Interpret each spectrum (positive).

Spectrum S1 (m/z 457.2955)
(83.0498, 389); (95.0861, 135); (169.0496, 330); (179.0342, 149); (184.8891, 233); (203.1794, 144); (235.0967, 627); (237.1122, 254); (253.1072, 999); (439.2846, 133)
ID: The ion is C28H41O5+. (p = 0.97). Observed at 585 s.
Peak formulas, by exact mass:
  439.2846 = C28H39O4+ (loss of H2O)
  253.1072 = C13H17O5+
  237.1122 = C13H17O4+
  235.0967 = C13H15O4+
  203.1794 = C15H23+
  179.0342 = C9H7O4+
  169.0496 = C8H9O4+
  95.0861 = C7H11+
  83.0498 = C5H7O+

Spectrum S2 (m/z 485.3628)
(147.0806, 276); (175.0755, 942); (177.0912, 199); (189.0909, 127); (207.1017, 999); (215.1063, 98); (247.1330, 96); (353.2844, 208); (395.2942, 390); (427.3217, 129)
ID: Precursor ion composition C31H49O4+; no structure assigned. Observed at 599 s.
Peak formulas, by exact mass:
  427.3217 = C28H43O3+ (loss of C3H6O)
  395.2942 = C27H39O2+ (loss of C4H10O2)
  353.2844 = C25H37O+ (loss of C6H12O3)
  247.1330 = C15H19O3+
  215.1063 = C14H15O2+
  207.1017 = C12H15O3+
  189.0909 = C12H13O2+
  177.0912 = C11H13O2+
  175.0755 = C11H11O2+
  147.0806 = C10H11O+

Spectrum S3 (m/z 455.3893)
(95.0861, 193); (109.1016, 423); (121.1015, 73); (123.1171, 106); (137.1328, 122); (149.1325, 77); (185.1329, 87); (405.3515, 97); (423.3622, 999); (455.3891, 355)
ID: The ion is C31H51O2+. (p = 1.00). Observed at 707 s.
Peak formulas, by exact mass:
  455.3891 = C31H51O2+ precursor
  423.3622 = C30H47O+ (loss of CH4O)
  405.3515 = C30H45+ (loss of CH6O2)
  185.1329 = C14H17+
  149.1325 = C11H17+
  137.1328 = C10H17+
  123.1171 = C9H15+
  121.1015 = C9H13+
  109.1016 = C8H13+
  95.0861 = C7H11+

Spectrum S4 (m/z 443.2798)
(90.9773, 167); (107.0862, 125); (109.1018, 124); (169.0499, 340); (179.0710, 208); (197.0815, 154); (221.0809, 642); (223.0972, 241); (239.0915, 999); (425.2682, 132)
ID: The ion is C27H39O5+. (p = 0.97). Observed at 559 s.
Peak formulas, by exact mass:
  425.2682 = C27H37O4+ (loss of H2O)
  239.0915 = C12H15O5+
  223.0972 = C12H15O4+
  221.0809 = C12H13O4+
  197.0815 = C10H13O4+
  179.0710 = C10H11O3+
  169.0499 = C8H9O4+
  109.1018 = C8H13+
  107.0862 = C8H11+

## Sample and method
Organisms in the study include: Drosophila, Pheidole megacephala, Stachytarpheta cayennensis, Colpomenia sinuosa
Mass spectrometer: Q Exactive
Method: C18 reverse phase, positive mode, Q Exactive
Extract: methanol-water (7:3)
Latitude and longitude as deposited: 21.64 N, 158.06 W
Project: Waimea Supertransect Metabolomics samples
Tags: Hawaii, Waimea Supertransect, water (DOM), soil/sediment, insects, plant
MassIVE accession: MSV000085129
